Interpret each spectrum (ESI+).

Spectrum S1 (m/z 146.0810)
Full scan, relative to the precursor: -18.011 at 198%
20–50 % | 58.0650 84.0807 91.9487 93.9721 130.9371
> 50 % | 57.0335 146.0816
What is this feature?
Composition C6H12NO3+; not identified further. (p = 0.93). RT = 17.6 min CE 50.
Annotated peaks: 146.0816 = C6H12NO3+ precursor; 84.0807 = C5H10N+; 58.0650 = C3H8N+; 57.0335 = C3H5O+

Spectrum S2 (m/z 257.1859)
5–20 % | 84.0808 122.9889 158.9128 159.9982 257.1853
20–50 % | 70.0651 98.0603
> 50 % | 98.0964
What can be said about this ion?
Composition C13H25N2O3+; not identified further. (p = 0.97). RT = 17.6 min CE 50.
Annotated peaks: 257.1853 = C13H25N2O3+ precursor; 98.0964 = C6H12N+; 98.0603 = C5H8NO+; 84.0808 = C5H10N+; 70.0651 = C4H8N+

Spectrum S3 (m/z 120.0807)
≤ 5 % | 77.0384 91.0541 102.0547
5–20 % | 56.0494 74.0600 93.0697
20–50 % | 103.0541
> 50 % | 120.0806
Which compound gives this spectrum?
Composition C8H10N+; not identified further. May be an in-source fragment. (p = 1.00). RT = 17.6 min CE 50.
Annotated peaks: 120.0806 = C8H10N+ precursor; 103.0541 = C8H7+; 93.0697 = C7H9+; 91.0541 = C7H7+; 77.0384 = C6H5+; 56.0494 = C3H6N+

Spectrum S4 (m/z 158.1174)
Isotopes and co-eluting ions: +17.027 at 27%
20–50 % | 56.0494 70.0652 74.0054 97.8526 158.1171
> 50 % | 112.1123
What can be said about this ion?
C8H16NO2+; most likely C8H15NO2 as [M+H]+. No structure assigned. Likely class: Carboxylic acids and derivatives. (p = 0.91). RT = 17.6 min CE 50.
Annotated peaks: 158.1171 = C8H16NO2+ precursor; 112.1123 = C7H14N+; 70.0652 = C4H8N+; 56.0494 = C3H6N+

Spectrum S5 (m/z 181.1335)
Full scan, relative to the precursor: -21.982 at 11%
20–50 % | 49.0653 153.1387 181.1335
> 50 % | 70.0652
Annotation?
Composition C10H17N2O+; not identified further. (p = 0.99). RT = 17.6 min CE 50.
Annotated peaks: 181.1335 = C10H17N2O+ precursor; 153.1387 = C9H17N2+; 70.0652 = C4H8N+

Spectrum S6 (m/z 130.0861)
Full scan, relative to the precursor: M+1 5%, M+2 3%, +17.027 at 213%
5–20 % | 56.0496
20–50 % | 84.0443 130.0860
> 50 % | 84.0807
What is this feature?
Composition C6H12NO2+; not identified further. Likely class: Carboxylic acids and derivatives. (p = 1.00). RT = 17.6 min CE 50.
Annotated peaks: 130.0860 = C6H12NO2+ precursor; 84.0807 = C5H10N+; 84.0443 = C4H6NO+; 56.0496 = C3H6N+

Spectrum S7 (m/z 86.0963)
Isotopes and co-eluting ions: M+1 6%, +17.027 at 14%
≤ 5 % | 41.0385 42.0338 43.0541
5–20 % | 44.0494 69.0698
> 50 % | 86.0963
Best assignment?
Composition C5H12N+; not identified further. (p = 1.00). RT = 17.6 min CE 50.
Annotated peaks: 86.0963 = C5H12N+ precursor; 69.0698 = C5H9+; 44.0494 = C2H6N+; 43.0541 = C3H7+; 42.0338 = C2H4N+; 41.0385 = C3H5+

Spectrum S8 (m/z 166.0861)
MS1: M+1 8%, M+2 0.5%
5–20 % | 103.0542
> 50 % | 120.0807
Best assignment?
[M+H]+, C9H11NO2, NC(Cc1ccccc1)C(=O)O, Phenylalanine [level 2]. (Carboxylic acids and derivatives). RT = 17.6 min CE 50.
Annotated peaks: 120.0807 = C8H10N+; 103.0542 = C8H7+

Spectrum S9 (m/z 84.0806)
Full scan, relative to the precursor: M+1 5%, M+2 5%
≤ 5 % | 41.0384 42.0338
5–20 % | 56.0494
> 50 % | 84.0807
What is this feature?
Composition C5H10N+; not identified further. May be an in-source fragment. (p = 0.99). RT = 17.6 min CE 50.
Annotated peaks: 84.0807 = C5H10N+ precursor; 56.0494 = C3H6N+; 42.0338 = C2H4N+; 41.0384 = C3H5+

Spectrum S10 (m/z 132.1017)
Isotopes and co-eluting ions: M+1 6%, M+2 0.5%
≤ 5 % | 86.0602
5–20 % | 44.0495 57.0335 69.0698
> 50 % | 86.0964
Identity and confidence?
Formula C6H13NO2, ion [M+H]+. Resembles Leucine (CC(C)CC(N)C(=O)O) but not peak for peak; possibly an isomer. Alternative with the same formula: Norleucine (CCCCC(N)C(=O)O). (Organic acids and derivatives > Carboxylic acids and derivatives). RT = 17.6 min CE 50.
Annotated peaks: 86.0964 = C5H12N+; 69.0698 = C5H9+; 44.0495 = C2H6N+

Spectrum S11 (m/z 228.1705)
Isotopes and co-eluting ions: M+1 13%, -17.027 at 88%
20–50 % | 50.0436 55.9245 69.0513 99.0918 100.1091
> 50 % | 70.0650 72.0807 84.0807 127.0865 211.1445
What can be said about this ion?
Composition C11H22N3O2+; not identified further. (p = 0.97). RT = 17.6 min CE 50.
Annotated peaks: 211.1445 = C11H19N2O2+; 127.0865 = C6H11N2O+; 99.0918 = C5H11N2+; 84.0807 = C5H10N+; 72.0807 = C4H10N+; 70.0650 = C4H8N+

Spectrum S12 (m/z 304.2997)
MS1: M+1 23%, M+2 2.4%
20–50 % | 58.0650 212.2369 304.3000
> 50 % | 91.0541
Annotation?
[M]+ of C21H38N: Benzododecinium, CCCCCCCCCCCC[N+](C)(C)Cc1ccccc1, or an isomer much like it. Likely class: Benzene and substituted derivatives. (p = 0.97). RT = 17.6 min CE 50.
Annotated peaks: 304.3000 = C21H38N+ precursor; 212.2369 = C14H30N+; 91.0541 = C7H7+; 58.0650 = C3H8N+
Chance of each structure for C21H38N [M]+: Benzododecinium, CCCCCCCCCCCC[N+](C)(C)Cc1ccccc1, p=97%; not listed, p=3%

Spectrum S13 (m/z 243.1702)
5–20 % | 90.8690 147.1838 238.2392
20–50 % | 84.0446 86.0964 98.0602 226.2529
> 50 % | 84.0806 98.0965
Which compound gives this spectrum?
Composition C12H23N2O3+; not identified further. (p = 0.96). RT = 17.6 min CE 50.
Annotated peaks: 98.0965 = C6H12N+; 98.0602 = C5H8NO+; 86.0964 = C5H12N+; 84.0806 = C5H10N+; 84.0446 = C4H6NO+

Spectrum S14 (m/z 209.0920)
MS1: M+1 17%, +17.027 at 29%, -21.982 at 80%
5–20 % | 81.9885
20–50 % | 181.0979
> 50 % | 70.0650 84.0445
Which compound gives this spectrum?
Composition C10H13N2O3+; not identified further. Likely class: Carboxylic acids and derivatives. (p = 1.00). RT = 17.6 min CE 50.
Annotated peaks: 181.0979 = C9H13N2O2+; 84.0445 = C4H6NO+; 70.0650 = C4H8N+
Chance of each structure: 1,7-diazatricyclo[7.3.0.03,7]dodecane-2,6,8-trione, O=C1C2CCC(=O)N2C(=O)C2CCCN12 as [M+H]+, p=21%; Cyclo(Pro-Glu), O=C(O)CCC1NC(=O)C2CCCN2C1=O as [M+H-H2O]+, p=10%; PyroGlu-Pro, O=C1CCC(C(=O)N2CCCC2C(=O)O)N1 as [M+H-H2O]+, p=6%; not listed, p=63%

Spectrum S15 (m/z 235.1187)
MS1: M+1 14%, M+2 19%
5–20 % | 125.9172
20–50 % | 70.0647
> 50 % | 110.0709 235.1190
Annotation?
C11H14N4O2, seen as [M+H]+; assigned to Cyclo(his-pro), O=C1C(Cc2cnc[nH]2)N=C(O)C2CCCN12. Likely class: Carboxylic acids and derivatives. (p = 0.96). RT = 17.6 min CE 50.
Annotated peaks: 235.1190 = C11H15N4O2+ precursor; 110.0709 = C5H8N3+ histidine immonium; 70.0647 = C4H8N+ pyrrolinium (proline/pyrrolidine immonium)
Chance of each structure for C11H14N4O2 [M+H]+: Cyclo(his-pro), O=C1C(Cc2cnc[nH]2)N=C(O)C2CCCN12, p=96%; not listed, p=4%

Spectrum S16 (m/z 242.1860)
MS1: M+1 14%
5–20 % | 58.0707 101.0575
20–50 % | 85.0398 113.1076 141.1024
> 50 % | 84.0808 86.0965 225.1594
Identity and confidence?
C12H24N3O2+; most likely C12H23N3O2 as [M+H]+. No structure assigned. (p = 0.72). RT = 17.6 min CE 50.
Annotated peaks: 225.1594 = C12H21N2O2+; 141.1024 = C7H13N2O+; 113.1076 = C6H13N2+; 86.0965 = C5H12N+; 85.0398 = C3H5N2O+; 84.0808 = C5H10N+
Chance of each structure for C12H23N3O2 [M+H]+: 3-(4-aminobutyl)-6-(2-methylpropyl)piperazine-2,5-dione, CC(C)CC1NC(=O)C(CCCCN)NC1=O, p=34%; 3-(4-aminobutyl)-6-[(2S)-butan-2-yl]piperazine-2,5-dione, CCC(C)C1NC(=O)C(CCCCN)NC1=O (in silico), p=12%; not listed, p=54%

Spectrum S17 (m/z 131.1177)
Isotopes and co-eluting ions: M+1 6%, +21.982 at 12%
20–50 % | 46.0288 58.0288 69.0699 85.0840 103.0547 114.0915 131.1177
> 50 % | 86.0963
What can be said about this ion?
C6H15N2O+; most likely C6H14N2O as [M+H]+. No structure assigned. Likely class: Carboxylic acids and derivatives. (p = 0.97). RT = 17.6 min CE 50.
Annotated peaks: 131.1177 = C6H15N2O+ precursor; 114.0915 = C6H12NO+; 86.0963 = C5H12N+; 69.0699 = C5H9+; 58.0288 = C2H4NO+; 46.0288 = CH4NO+
Chance of each structure for C6H14N2O [M+H]+: N-(5-aminopentyl)formamide, NCCCCCNC=O, p=45%; not listed, p=55%

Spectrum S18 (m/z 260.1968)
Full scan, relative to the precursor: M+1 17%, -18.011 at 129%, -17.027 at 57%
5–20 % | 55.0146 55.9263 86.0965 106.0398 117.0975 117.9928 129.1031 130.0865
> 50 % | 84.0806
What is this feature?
C12H26N3O3+; most likely C12H25N3O3 as [M+H]+. No structure assigned. Likely class: Carboxylic acids and derivatives. (p = 0.97). RT = 17.6 min CE 50.
Annotated peaks: 130.0865 = C6H12NO2+; 129.1031 = C6H13N2O+; 106.0398 = C5H4N3+; 86.0965 = C5H12N+; 84.0806 = C5H10N+

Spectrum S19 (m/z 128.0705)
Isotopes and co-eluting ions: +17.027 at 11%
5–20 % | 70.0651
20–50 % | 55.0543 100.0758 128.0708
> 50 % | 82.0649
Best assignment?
Composition C6H10NO2+; not identified further. (p = 1.00). RT = 17.6 min CE 50.
Annotated peaks: 128.0708 = C6H10NO2+ precursor; 100.0758 = C5H10NO+; 82.0649 = C5H8N+; 70.0651 = C4H8N+; 55.0543 = C4H7+
Chance of each structure: O=C(O)C1=NCCCC1 as [M+H]+, p=31%; Isoguvacine, O=C(O)C1=CCNCC1 as [M+H]+, p=7%; O=C(O)C1CCC(O)CN1 as [M+H-H2O]+, p=4%; 4-Methylene-proline, C=C1CNC(C(=O)O)C1 as [M+H]+, p=4%; not listed, p=54%

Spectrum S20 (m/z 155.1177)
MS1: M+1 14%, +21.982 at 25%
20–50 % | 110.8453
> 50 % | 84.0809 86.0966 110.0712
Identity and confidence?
Composition C8H15N2O+; not identified further. (p = 0.99). RT = 17.6 min CE 50.
Annotated peaks: 86.0966 = C5H12N+; 84.0809 = C5H10N+

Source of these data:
Organism: Escherichia coli
Mass spectrometer: Thermo Orbitrap Exploris 240
Treatment: untreated growth control
Time: 2 h
Material: culture supernatant
Strain: clinical isolate
Sample: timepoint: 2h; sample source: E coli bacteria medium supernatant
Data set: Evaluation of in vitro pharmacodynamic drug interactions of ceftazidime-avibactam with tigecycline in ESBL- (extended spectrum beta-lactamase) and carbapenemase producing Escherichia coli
